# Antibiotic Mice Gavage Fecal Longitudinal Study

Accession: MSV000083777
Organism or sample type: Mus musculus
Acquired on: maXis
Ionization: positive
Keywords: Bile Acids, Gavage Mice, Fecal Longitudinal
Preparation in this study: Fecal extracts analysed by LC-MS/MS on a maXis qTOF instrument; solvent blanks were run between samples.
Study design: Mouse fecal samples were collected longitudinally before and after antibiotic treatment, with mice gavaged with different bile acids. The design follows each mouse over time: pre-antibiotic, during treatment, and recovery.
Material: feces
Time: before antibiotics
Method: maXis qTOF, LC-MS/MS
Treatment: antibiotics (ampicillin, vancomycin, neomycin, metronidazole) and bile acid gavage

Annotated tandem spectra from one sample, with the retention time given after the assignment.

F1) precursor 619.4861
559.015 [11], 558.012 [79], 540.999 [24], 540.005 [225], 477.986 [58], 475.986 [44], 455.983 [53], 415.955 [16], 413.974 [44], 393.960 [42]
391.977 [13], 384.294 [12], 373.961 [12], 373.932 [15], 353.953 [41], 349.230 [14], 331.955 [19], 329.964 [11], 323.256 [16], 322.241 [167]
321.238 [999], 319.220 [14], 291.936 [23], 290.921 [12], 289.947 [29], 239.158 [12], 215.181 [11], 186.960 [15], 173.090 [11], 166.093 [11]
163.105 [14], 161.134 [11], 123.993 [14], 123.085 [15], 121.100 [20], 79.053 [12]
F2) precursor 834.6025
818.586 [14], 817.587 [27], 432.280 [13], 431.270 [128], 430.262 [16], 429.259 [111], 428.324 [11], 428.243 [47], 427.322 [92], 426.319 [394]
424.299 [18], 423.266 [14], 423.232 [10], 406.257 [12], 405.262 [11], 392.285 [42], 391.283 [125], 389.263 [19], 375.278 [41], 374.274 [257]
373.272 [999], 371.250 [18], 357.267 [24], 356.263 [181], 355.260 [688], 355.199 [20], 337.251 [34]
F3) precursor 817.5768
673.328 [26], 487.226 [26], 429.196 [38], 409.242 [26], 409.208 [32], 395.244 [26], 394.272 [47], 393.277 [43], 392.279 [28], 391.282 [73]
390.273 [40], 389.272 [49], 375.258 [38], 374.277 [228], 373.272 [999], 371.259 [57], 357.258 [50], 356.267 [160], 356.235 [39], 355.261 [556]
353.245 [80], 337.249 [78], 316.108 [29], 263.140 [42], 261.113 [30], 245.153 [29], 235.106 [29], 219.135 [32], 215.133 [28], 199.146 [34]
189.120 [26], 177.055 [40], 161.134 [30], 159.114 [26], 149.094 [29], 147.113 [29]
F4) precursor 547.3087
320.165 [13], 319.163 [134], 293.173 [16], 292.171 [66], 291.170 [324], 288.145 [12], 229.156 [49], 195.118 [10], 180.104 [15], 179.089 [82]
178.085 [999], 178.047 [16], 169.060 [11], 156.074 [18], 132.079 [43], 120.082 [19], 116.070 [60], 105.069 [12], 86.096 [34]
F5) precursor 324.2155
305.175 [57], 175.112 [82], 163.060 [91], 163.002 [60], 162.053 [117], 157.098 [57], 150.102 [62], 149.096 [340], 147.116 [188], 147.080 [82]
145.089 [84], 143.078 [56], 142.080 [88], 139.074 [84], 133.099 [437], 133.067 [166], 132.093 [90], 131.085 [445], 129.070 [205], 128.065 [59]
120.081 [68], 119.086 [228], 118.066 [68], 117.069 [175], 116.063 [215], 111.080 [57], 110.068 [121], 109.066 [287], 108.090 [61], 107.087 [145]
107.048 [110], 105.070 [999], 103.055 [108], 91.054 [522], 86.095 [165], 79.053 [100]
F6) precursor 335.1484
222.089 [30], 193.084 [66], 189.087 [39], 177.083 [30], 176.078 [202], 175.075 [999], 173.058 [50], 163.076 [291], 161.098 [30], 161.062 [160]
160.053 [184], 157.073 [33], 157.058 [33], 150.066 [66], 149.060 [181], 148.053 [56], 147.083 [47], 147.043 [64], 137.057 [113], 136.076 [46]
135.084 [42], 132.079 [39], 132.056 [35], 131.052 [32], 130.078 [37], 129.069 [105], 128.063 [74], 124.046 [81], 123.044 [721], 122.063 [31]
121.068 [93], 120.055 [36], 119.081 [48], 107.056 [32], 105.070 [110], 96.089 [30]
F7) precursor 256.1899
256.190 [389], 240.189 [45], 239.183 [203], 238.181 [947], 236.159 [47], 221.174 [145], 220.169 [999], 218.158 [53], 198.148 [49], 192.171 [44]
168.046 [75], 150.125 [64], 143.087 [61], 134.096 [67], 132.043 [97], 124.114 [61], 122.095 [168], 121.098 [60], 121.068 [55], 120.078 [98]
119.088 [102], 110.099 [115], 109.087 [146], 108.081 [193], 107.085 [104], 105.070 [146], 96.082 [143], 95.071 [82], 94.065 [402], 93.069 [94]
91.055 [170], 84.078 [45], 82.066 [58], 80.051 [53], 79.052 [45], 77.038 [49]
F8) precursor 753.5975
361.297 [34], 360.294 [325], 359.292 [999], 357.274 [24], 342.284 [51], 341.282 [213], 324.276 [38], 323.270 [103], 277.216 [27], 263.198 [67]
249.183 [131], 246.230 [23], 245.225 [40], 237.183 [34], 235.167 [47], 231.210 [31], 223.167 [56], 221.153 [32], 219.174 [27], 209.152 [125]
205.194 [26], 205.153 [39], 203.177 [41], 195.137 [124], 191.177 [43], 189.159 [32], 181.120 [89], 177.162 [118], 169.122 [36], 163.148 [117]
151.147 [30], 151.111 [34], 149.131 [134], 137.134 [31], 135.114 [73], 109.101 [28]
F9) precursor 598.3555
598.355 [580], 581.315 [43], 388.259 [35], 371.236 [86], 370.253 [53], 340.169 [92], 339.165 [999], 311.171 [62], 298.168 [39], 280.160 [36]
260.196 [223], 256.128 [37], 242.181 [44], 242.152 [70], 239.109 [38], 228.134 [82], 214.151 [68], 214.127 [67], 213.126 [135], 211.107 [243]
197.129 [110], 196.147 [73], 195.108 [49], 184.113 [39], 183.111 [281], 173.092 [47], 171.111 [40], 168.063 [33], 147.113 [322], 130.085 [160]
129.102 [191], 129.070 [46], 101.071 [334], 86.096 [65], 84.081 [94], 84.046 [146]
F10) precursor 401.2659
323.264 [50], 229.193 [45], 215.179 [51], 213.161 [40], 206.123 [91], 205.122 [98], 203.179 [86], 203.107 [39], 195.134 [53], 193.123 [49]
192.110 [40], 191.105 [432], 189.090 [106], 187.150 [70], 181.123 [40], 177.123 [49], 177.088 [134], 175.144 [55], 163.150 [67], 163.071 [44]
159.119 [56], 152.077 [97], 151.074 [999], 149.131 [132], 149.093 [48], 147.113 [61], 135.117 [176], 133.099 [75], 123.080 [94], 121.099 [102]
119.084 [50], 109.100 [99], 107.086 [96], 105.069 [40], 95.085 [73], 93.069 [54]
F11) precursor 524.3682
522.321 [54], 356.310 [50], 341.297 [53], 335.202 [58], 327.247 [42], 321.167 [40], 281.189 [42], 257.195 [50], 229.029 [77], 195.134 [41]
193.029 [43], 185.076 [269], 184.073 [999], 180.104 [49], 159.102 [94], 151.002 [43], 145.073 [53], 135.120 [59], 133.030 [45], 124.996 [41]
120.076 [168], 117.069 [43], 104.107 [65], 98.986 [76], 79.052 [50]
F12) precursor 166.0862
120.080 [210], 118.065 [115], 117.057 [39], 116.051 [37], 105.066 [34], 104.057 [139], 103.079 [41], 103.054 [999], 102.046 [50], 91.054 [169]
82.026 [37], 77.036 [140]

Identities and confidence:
F1 (619.4861): The ion is C36H68NaO6+. tR 7.6 min.
Peak assignments: 321.238 = C18H34NaO3+
F2 (834.6025): The ion is C48H84NO10+. Likely class: Steroids and steroid derivatives. tR 5.4 min.
Peak assignments: 373.272 = C24H37O3+ | 391.283 = C24H39O4+ | 426.319 = C24H44NO5+ | 428.243 = C25H34NO5+ | 429.259 = C33H33+ | 431.270 = C33H35+
F3 (817.5768): The ion is C48H81O10+. tR 4.9 min.
Peak assignments: 177.055 = C10H9O3+ | 353.245 = C24H33O2+ | 355.261 = C24H35O2+ | 357.258 = C27H33+ | 371.259 = C24H35O3+ | 373.272 = C24H37O3+ | 391.282 = C24H39O4+ | 393.277 = C27H37O2+
Chance of each structure for C24H40O5 [2M+H]+: Muricholic acid, CC(CCC(=O)O)C1CCC2C3C(O)C(O)C4CC(O)CCC4(C)C3CCC12C (30%) | 3beta,5alpha,6beta-Trihydroxycholan-24-oic Acid, CC(CCC(=O)O)C1CCC2C3CC(O)C4(O)CC(O)CCC4(C)C3CCC12C (4%) | 1beta,3alpha,7alpha-Trihydroxy-5beta-cholan-24-oic Acid, CC(CCC(=O)O)C1CCC2C3C(O)CC4CC(O)CC(O)C4(C)C3CCC12C (3%) | other (63%)
F4 (547.3087): Ion C28H43N4O7+, likely [M+H]+ of C28H42N4O7; structure open. tR 4.1 min.
Peak assignments: 116.070 = C5H10NO2+ | 178.085 = C10H12NO2+ | 229.156 = C11H21N2O3+ | 291.170 = C16H23N2O3+
F5 (324.2155): The ion is C18H30NO4+. tR 3.9 min.
Peak assignments: 91.054 = C7H7+ | 103.055 = C8H7+ | 105.070 = C8H9+ | 107.048 = C7H7O+ | 111.080 = C7H11O+ | 119.086 = C9H11+ | 129.070 = C10H9+ (loss of C8H21NO4) | 131.085 = C10H11+ (loss of C8H19NO4) | 147.080 = C10H11O+ (loss of C8H19NO3) | 147.116 = C11H15+ (loss of C7H15NO4) | 149.096 = C10H13O+ (loss of C8H17NO3) | 175.112 = C12H15O+ (loss of C6H15NO3)
F6 (335.1484): Ion C18H23O6+, likely [M+H]+ of C18H22O6; structure open. tR 3.3 min.
Peak assignments: 105.070 = C8H9+ | 123.044 = C7H7O2+ | 149.060 = C9H9O2+ (loss of C9H14O4) | 163.076 = C10H11O2+ (loss of C8H12O4) | 173.058 = C11H9O2+ (loss of C7H14O4) | 175.075 = C11H11O2+ (loss of C7H12O4)
Chance of each structure for C18H22O6 [M+H]+: OCC(Cc1cc(O)cc(O)c1)C(CO)Cc1cc(O)cc(O)c1 (in silico) (8%) | OCC(Cc1ccc(O)c(O)c1)C(CO)Cc1ccc(O)c(O)c1 (6%) | other (86%)
F7 (256.1899): Ion C14H26NO3+, likely [M+H]+ of C14H25NO3; structure open. tR 3.0 min.
Peak assignments: 77.038 = C6H5+ (loss of C8H21NO3) | 91.055 = C7H7+ (loss of C7H19NO3) | 93.069 = C7H9+ (loss of C7H17NO3) | 94.065 = C6H8N+ (loss of C8H18O3) | 105.070 = C8H9+ (loss of C6H17NO3) | 107.085 = C8H11+ (loss of C6H15NO3) | 108.081 = C7H10N+ (loss of C7H16O3) | 122.095 = C8H12N+ (loss of C6H14O3) | 134.096 = C9H12N+ (loss of C5H14O3) | 198.148 = C11H20NO2+ (loss of C3H6O) | 220.169 = C14H22NO+ (loss of 2 H2O) | 238.181 = C14H24NO2+ (loss of H2O) | 256.190 = C14H26NO3+ precursor
F8 (753.5975): Putatively Lithocholic acid (C24H40O3, [2M+H]+): C1CC2C(CCC3(C)C(C(C)CCC(=O)O)CCC23)C2(C)CCC(O)CC12. tR 7.2 min.
Peak assignments: 109.101 = C8H13+ | 151.111 = C10H15O+ | 151.147 = C11H19+ | 163.148 = C12H19+ | 169.122 = C10H17O2+ | 195.137 = C12H19O2+ | 205.194 = C15H25+ | 209.152 = C13H21O2+ | 219.174 = C15H23O+ | 221.153 = C14H21O2+ | 231.210 = C17H27+ | 245.225 = C18H29+ | 249.183 = C16H25O2+ | 277.216 = C18H29O2+ | 341.282 = C24H37O+ | 359.292 = C24H39O2+
F9 (598.3555): Ion C27H48N7O8+, likely [M+H]+ of C27H47N7O8; structure open. Likely class: Polypeptides. tR 3.1 min.
Peak assignments: 84.081 = C5H10N+ | 86.096 = C5H12N+ | 101.071 = C4H9N2O+ | 129.070 = C10H9+ | 129.102 = C6H13N2O+ | 130.085 = C6H12NO2+ | 147.113 = C6H15N2O2+ | 173.092 = C7H13N2O3+ | 195.108 = C5H15N4O4+ | 197.129 = C10H17N2O2+ | 211.107 = C10H15N2O3+ | 228.134 = C10H18N3O3+ | 260.196 = C12H26N3O3+ | 339.165 = C15H23N4O5+ | 370.253 = C15H36N3O7+ | 598.355 = C27H48N7O8+ precursor
Chance of each structure for C27H47N7O8 [M+H]+: CC(C)CC(NC(=O)C(CCC(N)=O)NC(=O)C(NC(=O)C1CCC(=O)N1)C(C)C)C(=O)NC(CCCCN)C(=O)O (in silico) (8%) | CCC(C)C(NC(=O)C(CCC(N)=O)NC(=O)C(NC(=O)C1CCC(=O)N1)C(C)C)C(=O)NC(CCCCN)C(=O)O (in silico) (5%) | other (87%)
F10 (401.2659): Ion C25H37O4+, likely [M+H]+ of C25H36O4; structure open. Likely class: Prenol lipids. tR 7.3 min.
Peak assignments: 93.069 = C7H9+ | 95.085 = C7H11+ | 107.086 = C8H11+ | 109.100 = C8H13+ | 123.080 = C8H11O+ | 135.117 = C10H15+ | 151.074 = C9H11O2+ | 181.123 = C11H17O2+ | 189.090 = C12H13O2+ | 191.105 = C12H15O2+ | 193.123 = C12H17O2+ | 203.179 = C15H23+ (loss of C10H14O4) | 205.122 = C13H17O2+ (loss of C12H20O2) | 215.179 = C16H23+ (loss of C9H14O4)
Chance of each structure for C25H36O4 [M+H]+: 11'-carboxy-gamma-tocotrienol, CC(=CCCC1(C)CCc2cc(O)c(C)c(C)c2O1)CCC=C(C)CCC(=O)O (50%) | other (50%)
F11 (524.3682): Fragments are those of a lysophosphatidylcholine. Mass fits LPC 18:0, C26H54NO7P, as [M+H]+. tR 7.3 min.
Peak assignments: 104.107 = C5H14NO+ | 117.069 = C9H9+ | 159.102 = C8H15O3+ | 184.073 = C5H15NO4P+ | 281.189 = C20H25O+
F12 (166.0862): Formula C9H11NO2, ion [M+H]+. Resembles Phenylalanine (NC(Cc1ccccc1)C(=O)O) but not peak for peak; possibly an isomer. (Organic acids and derivatives > Carboxylic acids and derivatives). tR 1.0 min.
Peak assignments: 91.054 = C7H7+ (loss of C2H5NO2) | 103.054 = C8H7+ (loss of CH5NO2) | 118.065 = C8H8N+ (loss of CH4O2) | 120.080 = C8H10N+ (loss of CH2O2)
